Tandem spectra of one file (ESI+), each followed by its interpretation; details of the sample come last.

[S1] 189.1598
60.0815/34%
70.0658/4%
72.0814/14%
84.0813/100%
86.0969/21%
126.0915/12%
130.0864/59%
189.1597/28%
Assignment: Neutral formula C9H20N2O2 ([M+H]+); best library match Nepsilon,nepsilon,nepsilon-trimethyllysine, SMILES C[N+](C)(C)CCCCC(N)C(=O)[O-]. No standard was run, so an isomer is possible. It comes off at 0.3 min.
Fragment ions: 189.1597 = precursor | 130.0864 = C6H12NO2+ (loss of C3H9N) | 86.0969 = C5H12N+ | 84.0813 = C5H10N+ | 60.0815 = C3H10N+ protonated trimethylamine

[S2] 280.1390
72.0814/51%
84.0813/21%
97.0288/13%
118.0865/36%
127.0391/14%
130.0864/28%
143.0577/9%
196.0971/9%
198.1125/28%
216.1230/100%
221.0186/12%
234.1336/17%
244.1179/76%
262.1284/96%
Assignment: Ion C11H22NO7+, likely [M+H]+ of C11H21NO7; structure open. Likely class: Carboxylic acids and derivatives. It comes off at 0.3 min.
Fragment ions: 262.1284 = C11H20NO6+ (loss of H2O) | 244.1179 = C11H18NO5+ (loss of 2 H2O) | 234.1336 = C10H20NO5+ (loss of CH2O2) | 216.1230 = C10H18NO4+ (loss of CH2O2 + H2O) | 198.1125 = C10H16NO3+ (loss of CH6O4) | 196.0971 = C10H14NO3+ (loss of CH8O4) | 130.0864 = C6H12NO2+ | 127.0391 = C6H7O3+ | 118.0865 = C5H12NO2+ | 97.0288 = C5H5O2+ | 84.0813 = C5H10N+ | 72.0814 = C4H10N+
Candidates for C11H21NO7 [M+H]+, with the chance of each: CC(C)C(NCC(=O)C(O)C(O)C(O)CO)C(=O)O (22%) | N-(1-Deoxy-1-fructosyl)valine, CC(C)C(NCC1(O)OC(CO)C(O)C1O)C(=O)O (20%) | N-(1-deoxy-fructopyranos-1-yl)-valine betaine, CC(C)C(NCC1(O)OCC(O)C(O)C1O)C(=O)O (19%) | CC(C)C(NC(C=O)C(O)C(O)C(O)CO)C(=O)O (8%) | not listed (31%)

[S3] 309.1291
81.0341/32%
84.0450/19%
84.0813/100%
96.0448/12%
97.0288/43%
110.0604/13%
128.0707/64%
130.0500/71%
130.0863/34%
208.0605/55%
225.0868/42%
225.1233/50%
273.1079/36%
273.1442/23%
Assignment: Ion C11H21N2O8+, likely [M+H]+ of C11H20N2O8; structure open. It comes off at 0.3 min.
Fragment ions: 225.0868 = C10H13N2O4+ (loss of CH8O4) | 208.0605 = C10H10NO4+ | 130.0863 = C6H12NO2+ | 130.0500 = C5H8NO3+ | 128.0707 = C6H10NO2+ | 110.0604 = C6H8NO+ | 97.0288 = C5H5O2+ | 96.0448 = C5H6NO+ | 84.0813 = C5H10N+ | 84.0450 = C4H6NO+ | 81.0341 = C5H5O+
Candidates for C11H20N2O8 [M+H]+, with the chance of each: NC(=O)CCC(NCC(=O)C(O)C(O)C(O)CO)C(=O)O (48%) | not listed (52%)

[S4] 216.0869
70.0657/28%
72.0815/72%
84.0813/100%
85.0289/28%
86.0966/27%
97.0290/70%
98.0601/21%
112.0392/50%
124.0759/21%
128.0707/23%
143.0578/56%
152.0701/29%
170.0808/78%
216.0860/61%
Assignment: Composition C9H14NO5+; not identified further. It comes off at 0.4 min.
Fragment ions: 216.0860 = precursor | 170.0808 = C8H12NO3+ (loss of CH2O2) | 152.0701 = C8H10NO2+ (loss of CH2O2 + H2O) | 128.0707 = C6H10NO2+ (loss of C3H4O3) | 124.0759 = C7H10NO+ (loss of C2H4O4) | 112.0392 = C5H6NO2+ | 98.0601 = C5H8NO+ | 97.0290 = C5H5O2+ | 86.0966 = C5H12N+ | 85.0289 = C4H5O2+ | 84.0813 = C5H10N+ | 72.0815 = C4H10N+ | 70.0657 = C4H8N+

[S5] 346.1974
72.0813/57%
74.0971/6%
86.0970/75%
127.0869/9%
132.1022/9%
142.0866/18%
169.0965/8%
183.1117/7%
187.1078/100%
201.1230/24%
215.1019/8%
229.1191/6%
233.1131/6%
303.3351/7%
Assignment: Ion C15H28N3O6+, likely [M+H]+ of C15H27N3O6; structure open. It comes off at 0.9 min.
Fragment ions: 233.1131 = C9H17N2O5+ | 229.1191 = C10H17N2O4+ | 187.1078 = C8H15N2O3+ | 142.0866 = C7H12NO2+ | 132.1022 = C6H14NO2+ | 127.0869 = C6H11N2O+ | 86.0970 = C5H12N+ | 74.0971 = C4H12N+ | 72.0813 = C4H10N+
Candidates for C15H27N3O6 [M+H]+, with the chance of each: Val-Asp-Ile, CCC(C)C(NC(=O)C(CC(=O)O)NC(=O)C(N)C(C)C)C(=O)O (9%) | Val-Asp-Leu, CC(C)CC(NC(=O)C(CC(=O)O)NC(=O)C(N)C(C)C)C(=O)O (7%) | not listed (84%)

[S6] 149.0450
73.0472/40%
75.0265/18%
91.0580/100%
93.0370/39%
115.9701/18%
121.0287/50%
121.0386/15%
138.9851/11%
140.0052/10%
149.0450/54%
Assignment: No annotation. It comes off at 3.0 min.

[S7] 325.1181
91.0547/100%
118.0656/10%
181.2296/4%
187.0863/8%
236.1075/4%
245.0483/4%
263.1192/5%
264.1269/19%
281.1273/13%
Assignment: Best ion formula, uncertain: C18H17N2O4+. It comes off at 4.2 min.
Fragment ions: 264.1269 = C17H16N2O+• | 263.1192 = C17H15N2O+ (loss of CH2O3) | 236.1075 = C16H14NO+ (loss of C2H3NO3) | 187.0863 = C11H11N2O+ | 118.0656 = C8H8N+ | 91.0547 = C7H7+

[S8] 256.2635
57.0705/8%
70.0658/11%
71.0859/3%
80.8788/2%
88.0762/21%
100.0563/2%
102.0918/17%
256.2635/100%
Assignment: Formula C16H33NO, ion [M+H]+. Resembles 4-Dodecylmorpholine (CCCCCCCCCCCCN1CCOCC1) but not peak for peak; possibly an isomer. Chain, branch and double-bond positions are not determined. It comes off at 4.2 min.
Fragment ions: 256.2635 = precursor | 102.0918 = C5H12NO+ | 88.0762 = C4H10NO+ | 71.0859 = C5H11+ | 70.0658 = C4H8N+ | 57.0705 = C4H9+

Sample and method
Listed for the study as a whole: Botrytis cinerea, Bacillus subtilis
Mass spectrometer: Q Exactive HF
Method: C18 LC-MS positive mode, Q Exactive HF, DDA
Dataset: Botrytis-Bacillus - Interaction
Accession: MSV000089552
